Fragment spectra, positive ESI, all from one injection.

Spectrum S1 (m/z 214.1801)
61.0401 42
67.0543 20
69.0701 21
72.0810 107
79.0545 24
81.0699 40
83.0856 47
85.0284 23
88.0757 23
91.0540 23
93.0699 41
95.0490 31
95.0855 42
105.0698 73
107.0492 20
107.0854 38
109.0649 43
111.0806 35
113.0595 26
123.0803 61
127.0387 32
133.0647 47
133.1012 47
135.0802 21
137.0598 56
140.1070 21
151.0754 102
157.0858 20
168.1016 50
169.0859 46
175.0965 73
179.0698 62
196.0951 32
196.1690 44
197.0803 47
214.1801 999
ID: Fragment formulas: 133.1012 C10H13+, 105.0698 C8H9+, 83.0856 C6H11+. Composition C12H24NO2+; not identified further. Estimated probability 0.93. Retention 115 s.

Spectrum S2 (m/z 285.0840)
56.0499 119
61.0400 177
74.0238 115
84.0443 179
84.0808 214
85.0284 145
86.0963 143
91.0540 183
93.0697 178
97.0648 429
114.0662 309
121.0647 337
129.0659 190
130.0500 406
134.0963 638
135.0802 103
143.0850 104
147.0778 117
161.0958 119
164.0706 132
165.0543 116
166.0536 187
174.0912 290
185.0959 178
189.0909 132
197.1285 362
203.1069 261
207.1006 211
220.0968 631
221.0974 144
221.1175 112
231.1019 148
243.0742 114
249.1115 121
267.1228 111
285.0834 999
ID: C13H14N2NaO4+; most likely C13H14N2O4 as [M+Na]+. No structure assigned. Likely class: Indoles and derivatives. This ion alone may not settle the call. Estimated probability 0.92. Retention 113 s.

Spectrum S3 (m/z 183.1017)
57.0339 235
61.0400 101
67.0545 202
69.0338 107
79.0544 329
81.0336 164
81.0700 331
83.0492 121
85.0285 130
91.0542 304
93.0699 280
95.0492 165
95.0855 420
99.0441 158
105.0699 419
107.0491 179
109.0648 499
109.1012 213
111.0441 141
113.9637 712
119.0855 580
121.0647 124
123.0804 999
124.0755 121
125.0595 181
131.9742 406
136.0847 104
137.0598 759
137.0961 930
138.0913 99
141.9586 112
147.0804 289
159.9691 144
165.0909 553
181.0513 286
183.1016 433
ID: Composition C10H15O3+; not identified further. Estimated probability 1.00. Retention 120 s.

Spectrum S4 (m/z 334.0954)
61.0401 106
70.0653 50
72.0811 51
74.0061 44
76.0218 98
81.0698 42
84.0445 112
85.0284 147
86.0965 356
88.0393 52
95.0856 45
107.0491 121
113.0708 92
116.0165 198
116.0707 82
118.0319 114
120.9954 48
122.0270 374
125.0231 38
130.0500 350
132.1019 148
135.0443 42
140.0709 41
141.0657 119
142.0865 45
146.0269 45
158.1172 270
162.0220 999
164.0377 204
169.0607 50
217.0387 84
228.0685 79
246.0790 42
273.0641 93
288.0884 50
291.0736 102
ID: C13H20NO7S+; most likely C13H19NO7S as [M+H]+. No structure assigned. Likely class: Carboxylic acids and derivatives. Estimated probability 0.97. Retention 116 s.

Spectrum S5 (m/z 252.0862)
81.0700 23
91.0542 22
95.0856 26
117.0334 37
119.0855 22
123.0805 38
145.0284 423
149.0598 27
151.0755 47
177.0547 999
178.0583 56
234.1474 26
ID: Composition C12H14NO5+; not identified further. Estimated probability 0.99. Retention 110 s.

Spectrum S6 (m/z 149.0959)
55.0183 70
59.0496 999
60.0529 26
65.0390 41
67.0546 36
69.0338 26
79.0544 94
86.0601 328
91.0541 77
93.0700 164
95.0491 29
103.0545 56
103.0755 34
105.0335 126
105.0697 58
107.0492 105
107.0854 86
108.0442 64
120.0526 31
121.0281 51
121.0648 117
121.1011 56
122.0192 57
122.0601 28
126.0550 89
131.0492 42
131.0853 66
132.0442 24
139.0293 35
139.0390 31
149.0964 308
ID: Composition C10H13O+; not identified further. Estimated probability 1.00. Retention 124 s.

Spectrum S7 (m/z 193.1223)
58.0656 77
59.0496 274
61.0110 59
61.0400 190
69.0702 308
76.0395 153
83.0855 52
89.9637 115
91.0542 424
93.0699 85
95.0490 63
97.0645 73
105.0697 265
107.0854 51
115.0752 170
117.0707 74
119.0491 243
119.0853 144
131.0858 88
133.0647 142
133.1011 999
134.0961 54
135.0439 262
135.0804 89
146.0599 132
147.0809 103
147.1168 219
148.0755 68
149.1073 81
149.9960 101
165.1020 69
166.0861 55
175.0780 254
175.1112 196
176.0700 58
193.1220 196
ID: Fragment formulas: 135.0439 C8H7O2+, 133.1011 C10H13+, 105.0697 C8H9+, 91.0542 C7H7+, 69.0702 C5H9+, 59.0496 C3H7O+. C12H17O2+; most likely C12H16O2 as [M+H]+. No structure assigned. Estimated probability 0.97. Retention 118 s.

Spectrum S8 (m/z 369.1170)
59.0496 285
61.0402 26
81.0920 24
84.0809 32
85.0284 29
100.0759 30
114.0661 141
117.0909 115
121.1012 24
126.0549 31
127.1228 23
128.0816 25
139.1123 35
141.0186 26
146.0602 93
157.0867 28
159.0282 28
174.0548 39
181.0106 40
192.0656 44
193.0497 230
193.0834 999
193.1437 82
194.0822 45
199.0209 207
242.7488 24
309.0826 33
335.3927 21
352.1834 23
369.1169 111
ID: Composition C15H22NaO9+; not identified further. This ion alone may not settle the call. Estimated probability 0.91. Retention 108 s.

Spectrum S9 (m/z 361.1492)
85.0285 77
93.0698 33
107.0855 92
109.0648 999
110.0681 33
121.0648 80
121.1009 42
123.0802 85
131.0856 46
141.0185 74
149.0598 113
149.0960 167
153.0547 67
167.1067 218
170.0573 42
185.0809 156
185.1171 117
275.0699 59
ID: C16H25O9+; most likely C16H24O9 as [M+H]+. No structure assigned. Estimated probability 0.94. Retention 116 s.

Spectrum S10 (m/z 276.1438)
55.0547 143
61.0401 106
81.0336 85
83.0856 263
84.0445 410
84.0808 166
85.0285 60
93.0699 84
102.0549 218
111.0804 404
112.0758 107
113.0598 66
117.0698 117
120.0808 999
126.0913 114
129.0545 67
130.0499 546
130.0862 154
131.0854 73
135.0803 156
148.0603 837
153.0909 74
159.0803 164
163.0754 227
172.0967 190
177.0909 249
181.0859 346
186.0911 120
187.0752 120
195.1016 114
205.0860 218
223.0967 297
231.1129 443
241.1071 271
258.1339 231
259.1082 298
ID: Fragment formulas: 148.0603 C5H10NO4+, 130.0499 C5H8NO3+, 120.0808 C8H10N+, 84.0445 C4H6NO+. C12H22NO6+; most likely C12H21NO6 as [M+H]+. No structure assigned. Likely class: Carboxylic acids and derivatives. Estimated probability 0.98. Retention 119 s.

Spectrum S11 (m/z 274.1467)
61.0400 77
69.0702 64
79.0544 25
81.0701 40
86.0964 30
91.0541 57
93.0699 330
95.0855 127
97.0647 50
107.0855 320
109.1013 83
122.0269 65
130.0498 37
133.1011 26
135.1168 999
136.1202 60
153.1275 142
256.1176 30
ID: Composition C13H24NO3S+; not identified further. Estimated probability 0.99. Retention 107 s.

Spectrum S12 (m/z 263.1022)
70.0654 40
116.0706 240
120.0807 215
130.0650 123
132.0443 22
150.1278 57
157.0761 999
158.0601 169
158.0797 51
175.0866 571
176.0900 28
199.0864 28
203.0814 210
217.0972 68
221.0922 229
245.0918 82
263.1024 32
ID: Composition C13H15N2O4+; not identified further. Likely class: Indoles and derivatives. Estimated probability 1.00. Retention 114 s.

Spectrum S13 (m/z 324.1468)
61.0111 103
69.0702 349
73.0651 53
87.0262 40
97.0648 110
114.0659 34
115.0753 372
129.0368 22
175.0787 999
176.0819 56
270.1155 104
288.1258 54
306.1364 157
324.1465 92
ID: C13H26NO6S+ fits the precursor and fragments; [M+H]+ of C13H25NO6S. Structure not assigned. Retention 122 s.

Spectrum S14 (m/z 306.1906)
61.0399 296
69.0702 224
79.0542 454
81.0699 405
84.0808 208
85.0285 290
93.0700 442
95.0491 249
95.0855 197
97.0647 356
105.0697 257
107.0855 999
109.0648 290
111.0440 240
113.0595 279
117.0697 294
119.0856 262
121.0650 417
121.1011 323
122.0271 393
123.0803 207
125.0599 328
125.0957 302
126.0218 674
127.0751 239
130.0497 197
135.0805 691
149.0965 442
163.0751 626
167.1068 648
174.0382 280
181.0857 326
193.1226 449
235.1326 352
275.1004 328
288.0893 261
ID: Composition C14H28NO6+; not identified further. Estimated probability 0.96. Retention 121 s.

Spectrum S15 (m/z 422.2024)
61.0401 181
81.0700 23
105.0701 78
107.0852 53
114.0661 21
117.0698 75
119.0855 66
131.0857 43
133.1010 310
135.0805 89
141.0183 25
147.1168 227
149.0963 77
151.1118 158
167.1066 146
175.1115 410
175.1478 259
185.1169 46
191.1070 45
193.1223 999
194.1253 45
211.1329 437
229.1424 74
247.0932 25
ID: C18H32NO10+; most likely C18H28O10 as [M+NH4]+. No structure assigned. Estimated probability 0.97. Retention 112 s.

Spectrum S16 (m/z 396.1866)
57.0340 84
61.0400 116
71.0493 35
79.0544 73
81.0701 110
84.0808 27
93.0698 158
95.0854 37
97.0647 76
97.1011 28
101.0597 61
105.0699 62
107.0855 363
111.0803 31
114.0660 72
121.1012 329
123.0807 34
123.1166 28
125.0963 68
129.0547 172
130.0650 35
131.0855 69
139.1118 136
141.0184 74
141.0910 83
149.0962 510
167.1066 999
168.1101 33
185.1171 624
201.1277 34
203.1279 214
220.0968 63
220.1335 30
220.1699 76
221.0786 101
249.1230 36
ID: Fragment formulas: 203.1279 C10H19O4+, 185.1171 C10H17O3+, 167.1066 C10H15O2+, 149.0962 C10H13O+, 121.1012 C9H13+, 107.0855 C8H11+. C16H30NO10+; most likely C16H26O10 as [M+NH4]+. No structure assigned. Estimated probability 0.97. Retention 123 s.

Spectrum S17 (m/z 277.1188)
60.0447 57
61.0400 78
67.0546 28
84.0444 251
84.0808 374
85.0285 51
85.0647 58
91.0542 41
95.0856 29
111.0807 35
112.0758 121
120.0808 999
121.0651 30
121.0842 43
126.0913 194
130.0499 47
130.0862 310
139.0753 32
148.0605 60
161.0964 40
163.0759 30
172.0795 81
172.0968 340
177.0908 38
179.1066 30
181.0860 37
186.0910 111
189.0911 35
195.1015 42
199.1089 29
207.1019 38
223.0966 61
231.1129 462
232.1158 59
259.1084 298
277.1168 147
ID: C14H17N2O4+; most likely C14H16N2O4 as [M+H]+. No structure assigned. Likely class: Carboxylic acids and derivatives. Estimated probability 0.96. Retention 117 s.
Chance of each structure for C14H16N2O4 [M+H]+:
3-(5-benzyl-3,6-dioxopiperazin-2-yl)propanoic acid, O=C(O)CCC1NC(=O)C(Cc2ccccc2)NC1=O, p=0.17
not listed, p=0.83

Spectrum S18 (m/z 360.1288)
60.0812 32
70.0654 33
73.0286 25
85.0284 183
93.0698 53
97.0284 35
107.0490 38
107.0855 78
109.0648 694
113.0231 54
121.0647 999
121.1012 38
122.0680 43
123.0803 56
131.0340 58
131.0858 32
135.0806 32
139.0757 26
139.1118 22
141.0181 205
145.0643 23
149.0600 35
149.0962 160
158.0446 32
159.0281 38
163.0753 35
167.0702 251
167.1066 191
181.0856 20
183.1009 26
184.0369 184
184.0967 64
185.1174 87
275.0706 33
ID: C15H22NO9+; most likely C15H18O9 as [M+NH4]+. No structure assigned. Likely class: Organooxygen compounds. Estimated probability 1.00. Retention 123 s.

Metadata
Organism or sample type: Homo sapiens
MS platform: Q Exactive
Preparation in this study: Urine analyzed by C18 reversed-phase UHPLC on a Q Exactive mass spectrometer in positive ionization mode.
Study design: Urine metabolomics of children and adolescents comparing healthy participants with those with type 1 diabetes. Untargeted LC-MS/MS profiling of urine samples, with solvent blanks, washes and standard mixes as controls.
Sample metadata: method: C18 RP-UHPLC positive mode, Q Exactive; material: urine; clinical group: type 1 diabetes
Dataset: SEED Grants - - Urine
